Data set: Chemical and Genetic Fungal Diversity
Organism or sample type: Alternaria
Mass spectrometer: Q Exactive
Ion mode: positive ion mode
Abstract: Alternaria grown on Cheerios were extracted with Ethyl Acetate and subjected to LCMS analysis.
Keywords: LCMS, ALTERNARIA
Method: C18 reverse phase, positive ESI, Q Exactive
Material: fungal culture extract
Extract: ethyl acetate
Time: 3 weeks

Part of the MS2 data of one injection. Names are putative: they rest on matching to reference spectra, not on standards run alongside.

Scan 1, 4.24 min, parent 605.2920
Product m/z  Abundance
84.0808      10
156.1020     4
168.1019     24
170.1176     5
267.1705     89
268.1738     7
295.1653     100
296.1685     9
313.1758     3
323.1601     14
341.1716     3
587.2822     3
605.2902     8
Unassigned.

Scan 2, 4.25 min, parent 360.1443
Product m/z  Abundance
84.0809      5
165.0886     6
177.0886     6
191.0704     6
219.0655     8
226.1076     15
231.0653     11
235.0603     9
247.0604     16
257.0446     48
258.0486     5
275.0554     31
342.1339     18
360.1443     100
Likely formula C19H21NO6 ([M+H]+, ion C19H22NO6+).
Annotated peaks: 84.0809: C5H10N+ | 191.0704: C11H11O3+ (C8H11NO3 lost) | 219.0655: C12H11O4+ (C7H11NO2 lost) | 226.1076: C11H16NO4+ (C8H6O2 lost) | 231.0653: C13H11O4+ (C6H11NO2 lost) | 235.0603: C12H11O5+ (C7H11NO lost) | 247.0604: C13H11O5+ (C6H11NO lost) | 257.0446: C14H9O5+ (C5H13NO lost) | 275.0554: C14H11O6+ (C5H11N lost) | 342.1339: C19H20NO5+ (H2O lost) | 360.1443: C19H22NO6+ (precursor)

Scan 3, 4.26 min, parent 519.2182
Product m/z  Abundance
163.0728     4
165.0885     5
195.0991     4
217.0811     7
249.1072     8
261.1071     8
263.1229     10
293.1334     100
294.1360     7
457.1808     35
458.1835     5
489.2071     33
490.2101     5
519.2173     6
No confident match or formula.

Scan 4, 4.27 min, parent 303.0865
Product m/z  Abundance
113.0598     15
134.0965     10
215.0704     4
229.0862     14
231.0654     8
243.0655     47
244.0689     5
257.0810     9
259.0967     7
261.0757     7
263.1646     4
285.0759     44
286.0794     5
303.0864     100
Ion formula C16H15O6+; adduct and structure open.
Annotated peaks: 113.0598: C6H9O2+ (C10H6O4 lost) | 215.0704: C13H11O3+ (C3H4O3 lost) | 229.0862: C14H13O3+ (C2H2O3 lost) | 231.0654: C13H11O4+ (C3H4O2 lost) | 243.0655: C14H11O4+ (C2H4O2 lost) | 257.0810: C15H13O4+ (CH2O2 lost) | 259.0967: C15H15O4+ (CO2 lost) | 261.0757: C14H13O5+ (C2H2O lost) | 285.0759: C16H13O5+ (H2O lost) | 303.0864: C16H15O6+ (precursor)

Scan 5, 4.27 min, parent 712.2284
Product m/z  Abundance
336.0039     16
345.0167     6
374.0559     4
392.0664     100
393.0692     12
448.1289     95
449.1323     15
No confident match or formula.

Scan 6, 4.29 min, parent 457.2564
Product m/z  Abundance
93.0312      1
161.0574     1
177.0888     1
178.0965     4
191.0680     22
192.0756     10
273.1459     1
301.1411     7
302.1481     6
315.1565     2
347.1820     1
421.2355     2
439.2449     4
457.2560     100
Likely formula C25H38O6 ([M+Na]+, ion C25H38NaO6+).
Annotated peaks: 161.0574: C8H10NaO2+ | 177.0888: C9H14NaO2+ | 191.0680: C9H12NaO3+ | 301.1411: C16H22NaO4+ (C9H16O2 lost) | 302.1481: C16H23NaO4+• | 315.1565: C17H24NaO4+ (C8H14O2 lost) | 347.1820: C18H28NaO5+ (C7H10O lost) | 439.2449: C25H36NaO5+ (H2O lost) | 457.2560: C25H38NaO6+ (precursor)

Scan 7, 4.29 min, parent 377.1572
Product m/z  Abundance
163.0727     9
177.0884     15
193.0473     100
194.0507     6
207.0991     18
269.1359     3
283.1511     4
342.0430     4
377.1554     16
Likely formula C18H26O7 ([M+Na]+, ion C18H26NaO7+).
Annotated peaks: 163.0727: C8H12NaO2+ | 177.0884: C9H14NaO2+ | 193.0473: C8H10NaO4+ (C10H16O3 lost) | 207.0991: C10H16NaO3+ (C8H10O4 lost) | 377.1554: C18H26NaO7+ (precursor)

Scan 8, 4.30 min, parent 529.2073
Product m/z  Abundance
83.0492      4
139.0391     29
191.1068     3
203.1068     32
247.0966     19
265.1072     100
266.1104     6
Ion formula C28H33O10+; adduct and structure open.
Annotated peaks: 139.0391: C7H7O3+ | 203.1068: C13H15O2+ | 247.0966: C14H15O4+ | 265.1072: C14H17O5+

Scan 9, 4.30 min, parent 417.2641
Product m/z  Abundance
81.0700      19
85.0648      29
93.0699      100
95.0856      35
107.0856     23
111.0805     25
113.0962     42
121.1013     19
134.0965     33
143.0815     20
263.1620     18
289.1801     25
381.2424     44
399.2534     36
Ion formula C25H37O5+; adduct and structure open.
Annotated peaks: 81.0700: C6H9+ | 85.0648: C5H9O+ | 93.0699: C7H9+ | 95.0856: C7H11+ | 107.0856: C8H11+ | 111.0805: C7H11O+ | 113.0962: C7H13O+ | 121.1013: C9H13+ | 289.1801: C18H25O3+ (C7H12O2 lost) | 381.2424: C25H33O3+ (2 H2O lost) | 399.2534: C25H35O4+ (H2O lost)

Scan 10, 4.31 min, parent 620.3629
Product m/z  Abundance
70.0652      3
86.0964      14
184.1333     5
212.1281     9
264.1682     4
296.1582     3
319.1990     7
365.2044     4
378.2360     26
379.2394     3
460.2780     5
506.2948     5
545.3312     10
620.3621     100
Likely formula C29H51N5O8 ([M+Na]+, ion C29H51N5NaO8+). Likely class: Carboxylic acids and derivatives.
Annotated peaks: 70.0652: C4H8N+ | 86.0964: C5H12N+ | 184.1333: C10H18NO2+ | 212.1281: C11H18NO3+ | 264.1682: C12H23N3NaO2+ | 296.1582: C12H23N3NaO4+ | 506.2948: C23H41N5NaO6+ (C6H10O2 lost) | 545.3312: C27H46N4NaO6+ (C2H5NO2 lost) | 620.3621: C29H51N5NaO8+ (precursor)

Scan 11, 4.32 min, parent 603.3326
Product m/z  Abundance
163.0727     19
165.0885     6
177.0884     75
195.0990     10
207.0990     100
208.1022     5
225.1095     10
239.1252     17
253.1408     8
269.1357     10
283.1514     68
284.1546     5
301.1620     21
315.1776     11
Unknown.

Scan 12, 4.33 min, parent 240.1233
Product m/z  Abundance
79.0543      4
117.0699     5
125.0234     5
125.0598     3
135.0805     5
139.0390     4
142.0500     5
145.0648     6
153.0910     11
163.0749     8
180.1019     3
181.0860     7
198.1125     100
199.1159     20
Likely formula C12H17NO4 ([M+H]+, ion C12H18NO4+).
Annotated peaks: 117.0699: C9H9+ (C3H9NO4 lost) | 125.0234: C6H5O3+ (C6H13NO lost) | 135.0805: C9H11O+ (C3H7NO3 lost) | 142.0500: C6H8NO3+ (C6H10O lost) | 145.0648: C10H9O+ (C2H9NO3 lost) | 153.0910: C9H13O2+ (C3H5NO2 lost) | 163.0749: C10H11O2+ (C2H7NO2 lost) | 181.0860: C10H13O3+ (C2H5NO lost) | 198.1125: C10H16NO3+ (C2H2O lost)

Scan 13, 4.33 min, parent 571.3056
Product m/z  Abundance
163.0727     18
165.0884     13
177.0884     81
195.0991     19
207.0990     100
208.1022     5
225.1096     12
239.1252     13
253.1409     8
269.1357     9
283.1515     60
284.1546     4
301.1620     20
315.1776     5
Unassigned.

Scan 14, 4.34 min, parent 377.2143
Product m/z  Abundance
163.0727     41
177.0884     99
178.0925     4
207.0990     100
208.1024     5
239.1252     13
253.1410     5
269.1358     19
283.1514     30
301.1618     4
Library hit: COCN(CO)c1nc(N(COC)COC)nc(N(COC)COC)n1; C14H28N6O6; [M+H]+.
Annotated peaks: 163.0727: C6H7N6+ | 177.0884: C7H9N6+ | 207.0990: C8H11N6O+ (C6H18O5 lost) | 283.1514: C11H19N6O3+ (C3H10O3 lost) | 301.1618: C11H21N6O4+ (C3H8O2 lost)

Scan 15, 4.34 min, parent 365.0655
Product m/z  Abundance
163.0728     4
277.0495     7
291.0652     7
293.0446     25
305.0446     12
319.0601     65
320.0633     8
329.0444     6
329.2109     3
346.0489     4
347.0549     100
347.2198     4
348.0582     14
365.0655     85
Likely formula C20H12O7 ([M+H]+, ion C20H13O7+).
Annotated peaks: 277.0495: C17H9O4+ (C3H4O3 lost) | 291.0652: C18H11O4+ (C2H2O3 lost) | 293.0446: C17H9O5+ (C3H4O2 lost) | 319.0601: C19H11O5+ (CH2O2 lost) | 347.0549: C20H11O6+ (H2O lost) | 365.0655: C20H13O7+ (precursor)

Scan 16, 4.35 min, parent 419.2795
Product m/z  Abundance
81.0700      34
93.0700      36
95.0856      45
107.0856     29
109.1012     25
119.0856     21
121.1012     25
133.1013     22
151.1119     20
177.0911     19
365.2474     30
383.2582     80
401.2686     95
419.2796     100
Likely formula C25H38O5 ([M+H]+, ion C25H39O5+).
Annotated peaks: 81.0700: C6H9+ | 93.0700: C7H9+ | 95.0856: C7H11+ | 107.0856: C8H11+ | 109.1012: C8H13+ | 119.0856: C9H11+ | 121.1012: C9H13+ | 133.1013: C10H13+ | 151.1119: C10H15O+ | 177.0911: C11H13O2+ | 365.2474: C25H33O2+ (3 H2O lost) | 383.2582: C25H35O3+ (2 H2O lost) | 401.2686: C25H37O4+ (H2O lost) | 419.2796: C25H39O5+ (precursor)

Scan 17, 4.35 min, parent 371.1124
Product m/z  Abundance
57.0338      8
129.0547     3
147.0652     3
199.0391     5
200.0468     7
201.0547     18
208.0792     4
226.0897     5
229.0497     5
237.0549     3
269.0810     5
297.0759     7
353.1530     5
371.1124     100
Likely formula C20H18O7 ([M+H]+, ion C20H19O7+).
Annotated peaks: 57.0338: C3H5O+ | 129.0547: C6H9O3+ | 147.0652: C6H11O4+ | 199.0391: C12H7O3+ (C8H12O4 lost) | 200.0468: C12H8O3+• | 201.0547: C12H9O3+ (C8H10O4 lost) | 229.0497: C13H9O4+ (C7H10O3 lost) | 237.0549: C15H9O3+ (C5H10O4 lost) | 269.0810: C16H13O4+ (C4H6O3 lost) | 297.0759: C17H13O5+ (C3H6O2 lost) | 371.1124: C20H19O7+ (precursor)

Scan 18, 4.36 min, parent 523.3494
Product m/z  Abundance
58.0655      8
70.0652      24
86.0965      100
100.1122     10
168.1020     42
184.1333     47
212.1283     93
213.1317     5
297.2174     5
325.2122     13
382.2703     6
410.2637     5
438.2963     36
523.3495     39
Likely formula C27H46N4O6 ([M+H]+, ion C27H47N4O6+). Likely class: Peptidomimetics.
Annotated peaks: 58.0655: C3H8N+ | 70.0652: C4H8N+ | 86.0965: C5H12N+ | 100.1122: C6H14N+ | 168.1020: C9H14NO2+ | 184.1333: C10H18NO2+ | 212.1283: C11H18NO3+ | 297.2174: C16H29N2O3+ | 325.2122: C17H29N2O4+ (C10H18N2O2 lost) | 382.2703: C20H36N3O4+ (C7H11NO2 lost) | 410.2637: C21H36N3O5+ (C6H11NO lost) | 438.2963: C23H40N3O5+ (C4H7NO lost) | 523.3495: C27H47N4O6+ (precursor)

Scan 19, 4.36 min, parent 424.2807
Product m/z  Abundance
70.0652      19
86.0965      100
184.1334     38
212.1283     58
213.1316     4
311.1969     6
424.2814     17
Likely formula C22H37N3O5 ([M+H]+, ion C22H38N3O5+).
Annotated peaks: 70.0652: C4H8N+ | 86.0965: C5H12N+ | 184.1334: C10H18NO2+ | 212.1283: C11H18NO3+ | 311.1969: C16H27N2O4+ (C6H11NO lost) | 424.2814: C22H38N3O5+ (precursor)

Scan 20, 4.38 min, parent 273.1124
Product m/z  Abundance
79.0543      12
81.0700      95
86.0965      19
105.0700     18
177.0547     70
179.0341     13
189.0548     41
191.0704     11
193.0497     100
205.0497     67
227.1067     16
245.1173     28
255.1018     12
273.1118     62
Precursor ion composition C16H17O4+; no structure assigned.
Annotated peaks: 79.0543: C6H7+ (C10H10O4 lost) | 81.0700: C6H9+ (C10H8O4 lost) | 105.0700: C8H9+ (C8H8O4 lost) | 177.0547: C10H9O3+ (C6H8O lost) | 179.0341: C9H7O4+ (C7H10 lost) | 189.0548: C11H9O3+ (C5H8O lost) | 191.0704: C11H11O3+ (C5H6O lost) | 193.0497: C10H9O4+ (C6H8 lost) | 205.0497: C11H9O4+ (C5H8 lost) | 227.1067: C15H15O2+ (CH2O2 lost) | 245.1173: C15H17O3+ (CO lost) | 255.1018: C16H15O3+ (H2O lost) | 273.1118: C16H17O4+ (precursor)

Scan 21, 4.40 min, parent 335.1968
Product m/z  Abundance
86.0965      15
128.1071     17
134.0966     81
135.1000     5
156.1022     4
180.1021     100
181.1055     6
Likely formula C18H26N2O4 ([M+H]+, ion C18H27N2O4+). Likely class: Carboxylic acids and derivatives.
Possible structures for C18H26N2O4 [M+H]+ (probability): Simplicilliumtide H, CCC(C)C(NC(C)=O)C(=O)N(C)C(Cc1ccccc1)C(=O)O (0.24) | CC(=O)NC(CC(C)C)C(=O)N(C)C(Cc1ccccc1)C(=O)O (in silico) (0.06) | not listed (0.70)
Annotated peaks: 86.0965: C5H12N+ | 128.1071: C7H14NO+ | 134.0966: C9H12N+ | 180.1021: C10H14NO2+ (C8H13NO2 lost)

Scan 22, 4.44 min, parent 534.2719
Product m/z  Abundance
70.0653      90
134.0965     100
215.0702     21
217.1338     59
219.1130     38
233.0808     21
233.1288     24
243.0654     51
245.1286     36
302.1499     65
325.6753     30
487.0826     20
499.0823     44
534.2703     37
Likely formula C29H35N5O5 ([M+H]+, ion C29H36N5O5+).
Possible structures for C29H35N5O5 [M+H]+ (probability): CC1NC(=O)C(Cc2ccccc2)N(C)C(=O)CNC(=O)C(Cc2ccccc2)NC(=O)C2CCCN2C1=O (in silico) (0.20) | not listed (0.80)
Annotated peaks: 70.0653: C4H8N+ | 134.0965: C9H12N+ | 215.0702: C13H11O3+ | 217.1338: C13H17N2O+ | 219.1130: C12H15N2O2+ | 233.0808: C13H13O4+ | 233.1288: C13H17N2O2+ | 243.0654: C14H11O4+ | 245.1286: C14H17N2O2+ | 302.1499: C16H20N3O3+ | 534.2703: C29H36N5O5+ (precursor)

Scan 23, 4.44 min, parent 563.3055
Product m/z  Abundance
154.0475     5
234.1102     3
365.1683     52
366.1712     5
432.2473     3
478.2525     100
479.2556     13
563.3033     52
Unassigned.

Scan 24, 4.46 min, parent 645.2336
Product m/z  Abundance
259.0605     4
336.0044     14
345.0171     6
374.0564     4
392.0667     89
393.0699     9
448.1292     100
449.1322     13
Not annotated.

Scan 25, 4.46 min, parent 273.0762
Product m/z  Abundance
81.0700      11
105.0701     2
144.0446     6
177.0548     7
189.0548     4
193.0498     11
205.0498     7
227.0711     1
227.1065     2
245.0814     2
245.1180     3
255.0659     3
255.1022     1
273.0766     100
Ion formula C15H13O5+; adduct and structure open.
Annotated peaks: 105.0701: C8H9+ (C7H4O5 lost) | 177.0548: C10H9O3+ (C5H4O2 lost) | 189.0548: C11H9O3+ (C4H4O2 lost) | 193.0498: C10H9O4+ (C5H4O lost) | 205.0498: C11H9O4+ (C4H4O lost) | 227.0711: C14H11O3+ (CH2O2 lost) | 245.0814: C14H13O4+ (CO lost) | 255.0659: C15H11O4+ (H2O lost) | 273.0766: C15H13O5+ (precursor)

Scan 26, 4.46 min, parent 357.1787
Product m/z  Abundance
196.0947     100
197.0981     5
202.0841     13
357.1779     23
Likely formula C18H26N2O4 ([M+Na]+, ion C18H26N2NaO4+). Likely class: Carboxylic acids and derivatives.
Possible structures for C18H26N2O4 [M+Na]+ (probability): Simplicilliumtide H, CCC(C)C(NC(C)=O)C(=O)N(C)C(Cc1ccccc1)C(=O)O (0.28) | CC(=O)NC(CC(C)C)C(=O)N(C)C(Cc1ccccc1)C(=O)O (in silico) (0.10) | CC(NC(=O)C(C)(C)C)C(=O)N(C)C(Cc1ccccc1)C(=O)O (0.06) | not listed (0.56)
Annotated peaks: 196.0947: C8H15NNaO3+ (C10H11NO lost) | 202.0841: C10H13NNaO2+ (C8H13NO2 lost) | 357.1779: C18H26N2NaO4+ (precursor)

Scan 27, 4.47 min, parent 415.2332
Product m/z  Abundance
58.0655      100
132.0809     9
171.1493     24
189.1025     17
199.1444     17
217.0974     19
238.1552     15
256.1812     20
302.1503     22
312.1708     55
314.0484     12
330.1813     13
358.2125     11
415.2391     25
Level 3: C22H30N4O4 | [M+H]+ | Tentoxin or isomer | CC(C)CC1NC(=O)C(C)N(C)C(=O)CNC(=O)C(=Cc2ccccc2)N(C)C1=O.
Annotated peaks: 58.0655: C3H8N+ | 132.0809: C9H10N+ | 171.1493: C9H19N2O+ | 189.1025: C11H13N2O+ | 199.1444: C10H19N2O2+ | 217.0974: C12H13N2O2+ (C10H18N2O2 lost) | 238.1552: C12H20N3O2+ (C10H11NO2 lost) | 256.1812: C16H22N3+ (C6H9NO4 lost) | 302.1503: C16H20N3O3+ (C6H11NO lost) | 312.1708: C18H22N3O2+ (C4H9NO2 lost) | 330.1813: C18H24N3O3+ (C4H7NO lost) | 358.2125: C20H28N3O3+ (C2H3NO lost) | 415.2391: C22H31N4O4+ (precursor)

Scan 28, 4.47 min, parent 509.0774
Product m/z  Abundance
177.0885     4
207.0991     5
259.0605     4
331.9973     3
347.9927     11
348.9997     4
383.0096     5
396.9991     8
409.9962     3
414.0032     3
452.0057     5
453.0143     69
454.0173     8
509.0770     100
Unknown.

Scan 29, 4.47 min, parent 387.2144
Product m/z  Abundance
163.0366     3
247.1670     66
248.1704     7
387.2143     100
Likely formula C21H32O5 ([M+Na]+, ion C21H32NaO5+).
Possible structures for C21H32O5 [M+Na]+ (probability): Talarolutin B, CC1CC(=O)C2=C(O1)OC1(C)CCC3C(C)(C)C(O)CC(O)C3(C)C1C2 (0.22) | Tricycloalternarene 6a, CC(CCC(O)C(C)(C)O)C1=CCC2(C)OC3=C(CC12)C(=O)CCC3O (0.11) | Tricycloalternarene E, CC(CO)CCCC(C)C1=CCC2(C)OC3=C(CC12O)C(=O)C(O)CC3 (0.11) | Tricycloalternarene 6b, CC(CCC(O)C(C)(C)O)C1=CCC2(C)OC3=C(CC12)C(=O)C(O)CC3 (0.08) | not listed (0.48)
Annotated peaks: 247.1670: C14H24NaO2+ (C7H8O3 lost) | 387.2143: C21H32NaO5+ (precursor)

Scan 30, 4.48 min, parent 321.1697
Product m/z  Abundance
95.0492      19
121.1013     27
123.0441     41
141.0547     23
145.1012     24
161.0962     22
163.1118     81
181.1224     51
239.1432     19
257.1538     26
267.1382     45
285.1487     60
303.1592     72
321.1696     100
Likely formula C18H24O5 ([M+H]+, ion C18H25O5+).
Possible structures for C18H24O5 [M+H]+ (probability): CC12CCC3C(CCC4(O)C(O)C(=O)C=CC34O)C1CCC2=O (0.04) | Tricycloalternarene L, CC(CCC(=O)O)C1=CCC2(C)OC3=C(CC12)C(=O)CCC3O (0.03) | Tricycloalternarene a, CC(CCC(=O)O)C1=CCC2(C)OC3=C(CC12)C(=O)C(O)CC3 (0.03) | not listed (0.90)
Annotated peaks: 95.0492: C6H7O+ | 121.1013: C9H13+ | 123.0441: C7H7O2+ (C11H18O3 lost) | 141.0547: C7H9O3+ (C11H16O2 lost) | 145.1012: C11H13+ (C7H12O5 lost) | 161.0962: C11H13O+ (C7H12O4 lost) | 163.1118: C11H15O+ (C7H10O4 lost) | 181.1224: C11H17O2+ (C7H8O3 lost) | 239.1432: C17H19O+ (CH6O4 lost) | 257.1538: C17H21O2+ (CH2O2 + H2O lost) | 267.1382: C18H19O2+ (3 H2O lost) | 285.1487: C18H21O3+ (2 H2O lost) | 303.1592: C18H23O4+ (H2O lost) | 321.1696: C18H25O5+ (precursor)
